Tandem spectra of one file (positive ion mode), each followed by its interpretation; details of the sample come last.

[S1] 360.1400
70.0652   100 (C4H8N+),
185.0920   18 (C8H13N2O3+),
213.0868   12 (C9H13N2O4+),
129.1022   10 (C6H13N2O+),
263.0870   8 (C9H15N2O7+ (C5H7NO lost)),
84.0808   7 (C5H10N+),
260.1241   6 (C10H18N3O5+),
72.0808   5 (C4H10N+),
171.1127   4 (C8H15N2O2+),
245.0770   4,
147.1127   4,
209.0919   3,
130.0497   3,
175.1190   2,
155.0815   2,
84.0444   2,
157.0974   2,
86.0965   2,
148.0603   2,
185.0560   2,
199.1075   2
Interpretation: Ion C14H22N3O8+, likely [M+H]+ of C14H21N3O8; structure open. RT = 42 s.
Structure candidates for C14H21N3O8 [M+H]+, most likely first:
Pro-Asp-Glu, O=C(O)CCC(NC(=O)C(CC(=O)O)NC(=O)C1CCCN1)C(=O)O (28%)
other (72%)

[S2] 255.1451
156.0768   100 (C6H10N3O2+ (C5H9NO lost)),
110.0713   20 (C5H8N3+),
72.0809   10 (C4H10N+),
237.1344   8 (C11H17N4O2+ (H2O lost)),
166.0611   7 (C7H8N3O2+ (C4H11NO lost)),
255.1448   6 (C11H19N4O3+ precursor),
157.0805   3,
209.1396   3,
220.1078   2
Interpretation: Ion formula C11H19N4O3+; adduct and structure open. Likely class: Carboxylic acids and derivatives. RT = 39 s

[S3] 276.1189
84.0444   100 (C4H6NO+),
130.0499   55 (C5H8NO3+),
241.0817   51 (C10H13N2O5+ (H2O + NH3 lost)),
129.0658   27 (C5H9N2O2+),
147.0764   23 (C5H11N2O3+),
223.0712   20 (C10H11N2O4+ (2 H2O + NH3 lost)),
195.0764   16 (C9H11N2O3+ (CH7NO3 lost)),
102.0550   11 (C4H8NO2+),
258.1082   9 (C10H16N3O5+ (H2O lost)),
213.0868   9 (C9H13N2O4+ (CH5NO2 lost)),
240.0978   8 (C10H14N3O4+ (2 H2O lost)),
84.0808   7 (C5H10N+),
212.1029   6 (C9H14N3O3+ (CH2O2 + H2O lost)),
167.0815   4,
129.1023   3,
242.0851   2
Interpretation: Ion formula C10H18N3O6+; adduct and structure open. Likely class: Carboxylic acids and derivatives. RT = 39 s

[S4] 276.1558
84.0808   100 (C5H10N+),
129.1022   50 (C6H13N2O+),
147.1128   17 (C6H15N2O2+),
219.0828   16,
258.1445   15 (C11H20N3O4+ (H2O lost)),
130.0863   12 (C6H12NO2+),
101.1074   9 (C5H13N2+),
259.1318   9,
175.1190   7,
70.0652   5,
240.1341   5,
216.0720   5,
102.0549   4,
84.0444   4,
157.0976   3,
159.0505   3,
222.1237   3,
60.0559   2,
241.1162   2,
85.0842   2,
110.0713   2,
158.0921   2
Interpretation: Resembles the [M+H]+ spectrum of Lysyl-serine (NCCCCC(N)C(=O)NC(CO)C(=O)O, m/z 234.1448); the precursor differs by +C2H2O. 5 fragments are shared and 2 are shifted. That gives C11H21N3O5 ([M+H]+). The scaffold is a hypothesis. RT = 36 s

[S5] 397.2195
110.0713   100 (C5H8N3+),
227.1137   75 (C9H15N4O3+),
209.1033   23 (C9H13N4O2+),
143.1180   16 (C7H15N2O+),
290.1608   14 (C14H20N5O2+),
156.0767   12 (C6H10N3O2+),
308.1715   11 (C14H22N5O3+ (C3H7NO2 lost)),
72.0808   11 (C4H10N+),
138.0661   8 (C6H8N3O+),
326.1805   4,
237.1349   4 (C11H17N4O2+),
181.1087   4 (C8H13N4O+),
136.0755   4,
397.2187   3 (C17H29N6O5+ precursor),
228.1170   3,
166.0616   3,
129.1019   3,
70.0653   2,
171.1124   2
Interpretation: Ion C17H29N6O5+, likely [M+H]+ of C17H28N6O5; structure open. Likely class: Polypeptides. RT = 42 s.
Structure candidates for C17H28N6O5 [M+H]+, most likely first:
CC(C)CC(NC(=O)CN)C(=O)NC(Cc1cnc[nH]1)C(=O)NC(C)C(=O)O (in silico) (12%)
CCC(C)C(NC(=O)CN)C(=O)NC(Cc1cnc[nH]1)C(=O)NC(C)C(=O)O (in silico) (10%)
other (78%)

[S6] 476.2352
129.1022   100 (C6H13N2O+),
147.0764   92 (C5H11N2O3+),
258.1083   55 (C10H16N3O5+),
84.0808   52 (C5H10N+),
183.1129   47 (C9H15N2O2+),
241.0814   44 (C10H13N2O5+),
72.0808   42 (C4H10N+),
234.1080   35 (C8H16N3O5+),
130.0499   34 (C5H8NO3+),
84.0444   22 (C4H6NO+),
173.1286   21 (C8H17N2O2+),
240.0976   20 (C10H14N3O4+),
102.0551   19 (C4H8NO2+),
86.0964   18 (C5H12N+),
217.0822   16 (C8H13N2O5+),
223.0714   15 (C10H11N2O4+),
213.0871   14 (C9H13N2O4+),
231.0972   13 (C9H15N2O5+),
147.1128   12 (C6H15N2O2+),
201.1234   11 (C9H17N2O3+),
197.1647   10 (C11H21N2O+),
101.1072   10 (C5H13N2+),
128.1068   10 (C7H14NO+),
130.1058   8,
70.0655   8 (C4H8N+),
129.0658   7 (C5H9N2O2+),
203.1023   7 (C8H15N2O4+),
199.0715   7 (C8H11N2O4+)
Interpretation: Ion C19H34N5O9+, likely [M+H]+ of C19H33N5O9; structure open. RT = 43 s

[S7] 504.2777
504.2783   100 (C20H38N7O8+ precursor),
211.1553   67 (C10H19N4O+),
375.2351   42 (C15H31N6O5+),
70.0653   41 (C4H8N+),
129.1022   36 (C6H13N2O+),
487.2531   29,
239.1501   23 (C11H19N4O2+),
84.0808   22 (C5H10N+),
112.0869   20 (C5H10N3+),
157.1083   20 (C6H13N4O+),
238.1186   18 (C11H16N3O3+),
212.1035   17 (C9H14N3O3+),
249.1082   15 (C9H17N2O6+),
169.1333   15 (C9H17N2O+),
266.1134   15 (C12H16N3O4+),
60.0559   14,
205.0818   14 (C7H13N2O5+),
230.1133   13 (C9H16N3O4+),
283.1411   13 (C14H21NO5+•),
140.0815   11 (C6H10N3O+),
115.0866   11 (C5H11N2O+),
185.0923   11 (C8H13N2O3+),
175.1189   11 (C6H15N4O2+),
184.1080   11 (C8H14N3O2+),
358.2084   10 (C15H28N5O5+),
140.0703   10 (C7H10NO2+),
84.0445   10 (C4H6NO+),
357.2238   10
Interpretation: Ion C20H38N7O8+, likely [M+H]+ of C20H37N7O8; structure open. RT = 44 s.
Structure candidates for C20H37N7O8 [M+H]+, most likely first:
CC(C)C(NC(=O)C(N)CCCNC(=N)N)C(=O)NC(C(=O)NC(CCC(=O)O)C(=O)O)C(C)O (in silico) (20%)
other (80%)

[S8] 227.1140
110.0713   100 (C5H8N3+),
227.1138   11 (C9H15N4O3+ precursor),
209.1033   10 (C9H13N4O2+ (H2O lost)),
156.0768   9 (C6H10N3O2+ (C3H5NO lost)),
181.1084   6 (C8H13N4O+ (CH2O2 lost)),
138.0662   3
Interpretation: Ion formula C9H15N4O3+; adduct and structure open. Likely class: Carboxylic acids and derivatives. RT = 37 s

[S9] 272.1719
175.1190   100 (C6H15N4O2+ (C5H7NO lost)),
272.1715   78 (C11H22N5O3+ precursor),
70.0652   35 (C4H8N+),
255.1449   15 (C11H19N4O3+ (NH3 lost)),
140.0818   11 (C6H10N3O+),
158.0925   10 (C6H12N3O2+),
112.0869   8 (C5H10N3+),
254.1611   6 (C11H20N5O2+ (H2O lost)),
115.0866   6 (C5H11N2O+),
60.0559   6,
116.0707   5 (C5H10NO2+),
185.1031   4,
213.1232   3 (C10H17N2O3+ (CH5N3 lost)),
157.1086   3 (C6H13N4O+),
195.1128   3 (C10H15N2O2+ (CH7N3O lost)),
212.1395   2
Interpretation: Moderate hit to Prolylarginine, N=C(N)NCCCC(NC(=O)C1CCCN1)C(=O)O; C11H21N5O3 as [M+H]+. The formula is firmer than the structure. RT = 37 s

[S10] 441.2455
223.1552   100 (C11H19N4O+),
110.0713   58 (C5H8N3+),
251.1501   37 (C12H19N4O2+),
304.1765   17 (C15H22N5O2+),
178.1338   13 (C10H16N3+),
138.0662   11 (C6H8N3O+),
86.0964   7 (C5H12N+),
224.1585   5,
185.1285   4 (C9H17N2O2+),
206.1288   4 (C11H16N3O+),
157.1335   3,
322.1869   2
Interpretation: Ion C19H33N6O6+, likely [M+H]+ of C19H32N6O6; structure open. RT = 45 s.
Structure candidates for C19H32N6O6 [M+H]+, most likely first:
CC(C)CC(NC(=O)C(N)Cc1cnc[nH]1)C(=O)NC(C)C(=O)NC(C(=O)O)C(C)O (in silico) (9%)
CCC(C)C(NC(=O)C(N)Cc1cnc[nH]1)C(=O)NC(C)C(=O)NC(C(=O)O)C(C)O (in silico) (3%)
other (88%)

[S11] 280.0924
221.0185   100 (C5H11NaO6P+ from *CCOP(=O)([O-])OCC(O)CO),
104.1070   54 (C5H14NO+ choline),
280.0919   13 (C8H20NNaO6P+ precursor),
86.0965   12 (C5H12N+)
Interpretation: Best structure, with high confidence: Glycero-3-phosphocholine, C[N+](C)(C)CCOP(=O)([O-])OCC(O)CO (C8H20NO6P, [M+Na]+). Likely class: Glycerophospholipids. RT = 36 s.
Structure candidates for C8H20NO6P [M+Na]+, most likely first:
Glycero-3-phosphocholine, C[N+](C)(C)CCOP(=O)([O-])OCC(O)CO (98%)
other (2%)

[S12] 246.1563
246.1561   100 (C9H20N5O3+ precursor),
175.1190   60 (C6H15N4O2+ (C3H5NO lost)),
70.0652   34 (C4H8N+),
229.1295   28 (C9H17N4O3+ (NH3 lost)),
158.0924   22 (C6H12N3O2+ (C3H8N2O lost)),
114.0662   21 (C4H8N3O+),
187.1078   20 (C8H15N2O3+ (CH5N3 lost)),
60.0559   16,
84.0808   12 (C5H10N+),
186.1238   9 (C8H16N3O2+ (CH4N2O lost)),
112.0869   8 (C5H10N3+),
116.0706   8 (C5H10NO2+),
211.1189   6 (C9H15N4O2+ (H2O + NH3 lost)),
115.0866   6 (C5H11N2O+),
157.1084   4 (C6H13N4O+ (C3H7NO2 lost)),
212.1032   4,
100.0755   2,
140.0818   2 (C6H10N3O+),
170.0813   2,
113.0708   2,
141.1023   2 (C7H13N2O+),
120.0029   2,
60.0811   2,
228.1452   2 (C9H18N5O2+ (H2O lost)),
114.1026   1,
130.0975   1 (C5H12N3O+),
230.1330   1,
183.1239   1 (C8H15N4O+ (CH5NO2 lost))
Interpretation: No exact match. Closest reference: 2-(2-amino-5-carbamimidamidopentanamido)-3-methylpentanoic acid, CCC(C)C(NC(=O)C(N)CCCN=C(N)N)C(=O)O ([M+H]+ 288.2030), shifted by -42.0470 (-C3H6). (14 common, 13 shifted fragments) That gives C9H19N5O3 ([M+H]+). The link is tentative. RT = 36 s

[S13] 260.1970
84.0808   100 (C5H10N+),
147.1127   31 (C6H15N2O2+),
129.1022   29 (C6H13N2O+),
86.0964   24 (C5H12N+),
147.0764   18 (C5H11N2O3+),
243.1702   13 (C12H23N2O3+ (NH3 lost)),
260.1967   13 (C12H26N3O3+ precursor),
130.0863   11 (C6H12NO2+),
130.0499   8 (C5H8NO3+),
101.1073   7 (C5H13N2+),
84.0445   3,
85.0840   2
Interpretation: H-Lys-Leu-OH, CC(C)CC(NC(=O)C(N)CCCCN)C(=O)O or a close isomer (C12H25N3O3, [M+H]+). Likely class: Carboxylic acids and derivatives. RT = 43 s.
Structure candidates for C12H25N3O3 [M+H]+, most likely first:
H-Lys-Leu-OH, CC(C)CC(NC(=O)C(N)CCCCN)C(=O)O (28%)
Lysyl-Isoleucine, CCC(C)C(NC(=O)C(N)CCCCN)C(=O)O (4%)
other (68%)

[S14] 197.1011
179.0903   100 (C6H12N4NaO+ (H2O lost)),
138.0526   60 (C5H9NNaO2+ (CH5N3 lost)),
137.0686   50 (C5H10N2NaO+ (CH4N2O lost)),
180.0744   36 (C6H11N3NaO2+ (NH3 lost)),
197.1009   21 (C6H14N4NaO2+ precursor),
162.0638   20,
80.9479   8,
72.0808   5,
82.0376   5,
110.0712   3 (C5H8N3+ (CH6NNaO2 lost)),
156.0767   2 (C6H10N3O2+ (H4NNa lost)),
163.0482   2
Interpretation: [M+Na]+, C6H14N4O2, N=C(N)NCCCC(N)C(=O)O, Arginine [level 2]. RT = 36 s

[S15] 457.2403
110.0713   100 (C5H8N3+),
239.1137   35 (C10H15N4O3+),
195.0877   17 (C8H11N4O2+),
221.1031   15 (C10H13N4O2+),
166.0976   11 (C8H12N3O+),
211.1188   10 (C9H15N4O2+),
439.2293   9 (C19H31N6O6+ (H2O lost)),
203.1028   7 (C8H15N2O4+),
194.0925   5 (C9H12N3O2+),
175.1076   5 (C7H15N2O3+),
193.1085   4 (C9H13N4O+),
260.1144   4,
421.2179   3,
234.0984   3,
156.0767   3,
185.0914   3,
219.1338   3,
457.2450   2 (C19H33N6O7+ precursor),
111.0747   2,
296.1355   2,
258.1454   2,
322.1507   2,
138.0664   2,
167.0929   2,
340.1612   2,
240.1173   2
Interpretation: Ion C19H33N6O7+, likely [M+H]+ of C19H32N6O7; structure open. RT = 44 s.
Structure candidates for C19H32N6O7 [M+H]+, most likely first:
CC(C)C(NC(=O)C(NC(=O)C(NC(=O)C(N)Cc1cnc[nH]1)C(C)O)C(C)O)C(=O)O (in silico) (20%)
other (80%)

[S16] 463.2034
72.0808   100 (C4H10N+),
259.0922   85 (C10H15N2O6+),
217.0818   78 (C8H13N2O5+),
102.0549   59 (C4H8NO2+),
241.0815   50 (C10H13N2O5+),
189.0869   47 (C7H13N2O4+),
148.0604   45 (C5H10NO4+),
84.0444   32 (C4H6NO+),
159.1128   30 (C7H15N2O2+),
169.0970   29 (C8H13N2O2+),
130.0499   22 (C5H8NO3+),
199.0713   21 (C8H11N2O4+),
187.1078   18 (C8H15N2O3+),
147.0762   13 (C5H11N2O3+),
213.0861   13 (C9H13N2O4+),
86.0964   11 (C5H12N+),
298.1389   11 (C13H20N3O5+),
171.0766   9 (C7H11N2O3+),
129.1022   8 (C6H13N2O+),
60.0447   7 (C2H6NO+),
346.1223   7,
277.1029   7 (C10H17N2O7+),
364.1349   6 (C13H22N3O9+ (C5H9NO lost)),
234.1081   6 (C8H16N3O5+),
84.0809   6 (C5H10N+),
141.1022   5 (C7H13N2O+),
55.0546   5 (C4H7+),
70.0652   5 (C4H8N+)
Interpretation: Ion C18H31N4O10+, likely [M+H]+ of C18H30N4O10; structure open. Likely class: Polypeptides. RT = 42 s.
Structure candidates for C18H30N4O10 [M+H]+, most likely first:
CC(C)C(N)C(=O)NC(CO)C(=O)NC(CCC(=O)O)C(=O)NC(CCC(=O)O)C(=O)O (in silico) (18%)
other (82%)

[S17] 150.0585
104.0528   100 (C4H10NS+ (CH2O2 lost)),
56.0498   75 (C3H6N+ (C2H6O2S lost)),
133.0317   66 (C5H9O2S+ (NH3 lost)),
61.0109   26 (C2H5S+ (C3H7NO2 lost)),
102.0549   24 (C4H8NO2+ (CH4S lost)),
150.0584   14 (C5H12NO2S+ precursor),
87.0263   7 (C4H7S+ (CH5NO2 lost)),
74.0601   6 (C3H8NO+ (C2H4OS lost)),
74.0237   4 (C2H4NO2+ (C3H8S lost)),
105.0565   2,
84.0444   2 (C4H6NO+ (CH6OS lost))
Interpretation: [M+H]+ of Methionine (C5H11NO2S); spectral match. CSCCC(N)C(=O)O. RT = 43 s

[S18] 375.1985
246.1559   100 (C9H20N5O3+),
375.1982   69 (C14H27N6O6+ precursor),
211.1189   52 (C9H15N4O2+),
287.1347   27 (C11H19N4O5+ (C3H8N2O lost)),
228.1456   16 (C9H18N5O2+),
70.0652   11 (C4H8N+),
115.0866   9 (C5H11N2O+),
113.0711   6 (C5H9N2O+),
175.1188   6 (C6H15N4O2+),
229.1290   5 (C9H17N4O3+),
114.0663   5 (C4H8N3O+),
169.0972   5 (C8H13N2O2+),
316.1495   5 (C13H22N3O6+ (CH5N3 lost)),
245.1134   5 (C10H17N2O5+),
187.1075   4 (C8H15N2O3+),
358.1693   4,
148.0602   4,
340.1598   3,
185.1035   3,
247.1583   3,
60.0559   3,
194.0924   3,
112.0870   3,
186.1239   3,
141.1023   3,
147.0762   3,
158.0924   2,
281.1138   2
Interpretation: Ion C14H27N6O6+, likely [M+H]+ of C14H26N6O6; structure open. Likely class: Polypeptides. RT = 40 s.
Structure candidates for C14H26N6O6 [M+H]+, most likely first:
Ala-Arg-Glu, CC(N)C(=O)NC(CCCN=C(N)N)C(=O)NC(CCC(=O)O)C(=O)O (44%)
other (56%)

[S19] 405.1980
147.1128   100 (C6H15N2O2+),
129.1022   77 (C6H13N2O+),
130.0863   68 (C6H12NO2+),
387.1875   65 (C16H27N4O7+ (H2O lost)),
84.0808   54 (C5H10N+),
258.1448   26 (C11H20N3O4+),
231.0972   21 (C9H15N2O5+),
84.0444   18 (C4H6NO+),
195.0763   16 (C9H11N2O3+),
276.1551   15 (C11H22N3O5+),
213.0872   15 (C9H13N2O4+),
102.0549   12 (C4H8NO2+),
240.1338   12 (C11H18N3O3+),
241.0818   11 (C10H13N2O5+),
129.0661   7 (C5H9N2O2+),
167.0818   7 (C8H11N2O2+),
101.1074   5 (C5H13N2+),
365.1062   5,
388.1877   5,
259.0927   4 (C10H15N2O6+),
222.1238   4,
290.1445   3
Interpretation: Ion C16H29N4O8+, likely [M+H]+ of C16H28N4O8; structure open. Likely class: Polypeptides. RT = 38 s

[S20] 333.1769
86.0964   100 (C5H12N+),
203.0662   32 (C7H11N2O5+),
220.0927   19 (C7H14N3O5+),
202.0821   17 (C7H12N3O4+),
159.1129   13 (C7H15N2O2+),
183.1127   12 (C9H15N2O2+),
87.0553   9 (C3H7N2O+),
84.0808   9 (C5H10N+),
228.1343   8 (C10H18N3O3+),
211.1077   7 (C10H15N2O3+),
72.0809   7 (C4H10N+),
173.1283   6 (C8H17N2O2+),
129.1022   5 (C6H13N2O+),
186.0398   5 (C7H8NO5+),
185.0560   4 (C7H9N2O4+),
200.1398   4 (C9H18N3O2+),
148.0604   3,
106.0501   3,
69.0700   3,
141.1026   3,
161.0558   3,
316.1498   2
Interpretation: Ion C13H25N4O6+, likely [M+H]+ of C13H24N4O6; structure open. Likely class: Polypeptides. RT = 44 s

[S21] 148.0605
84.0444   100 (C4H6NO+ (CH2O2 + H2O lost)),
130.0499   42 (C5H8NO3+ (H2O lost)),
102.0550   33 (C4H8NO2+ (CH2O2 lost)),
84.0808   8,
148.0605   8 (C5H10NO4+ precursor),
130.0863   4,
85.0477   4,
131.0533   3,
56.0498   2 (C3H6N+ (C2H4O4 lost))
Interpretation: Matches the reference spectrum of glutamic acid. Formula C5H9NO4, ion [M+H]+, structure NC(CCC(=O)O)C(=O)O. RT = 38 s

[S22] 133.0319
87.0263   100 (C4H7S+ (CH2O2 lost)),
133.0317   57 (C5H9O2S+ precursor),
61.0109   57 (C2H5S+ (C3H4O2 lost)),
85.0284   14 (C4H5O2+ (CH4S lost)),
105.0005   7 (C3H5O2S+ (C2H4 lost)),
58.9953   6 (C2H3S+ (C3H6O2 lost)),
105.0368   6 (C4H9OS+ (CO lost)),
85.0107   6 (C4H5S+ (CH4O2 lost)),
75.0263   4 (C3H7S+ (C2H2O2 lost)),
57.0338   4 (C3H5O+ (C2H4OS lost)),
74.9900   4,
77.0056   4,
53.0390   3,
91.0212   3,
88.0299   2
Interpretation: Ion formula C5H9O2S+; adduct and structure open. Likely class: Lactones. RT = 44 s

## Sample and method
Species named by the depositors: Mammalia
Mass spectrometer: Q Exactive
Method: LC-MS/MS, Q Exactive, DDA
Material: in vitro digested food
Extract: 50% methanol
Study: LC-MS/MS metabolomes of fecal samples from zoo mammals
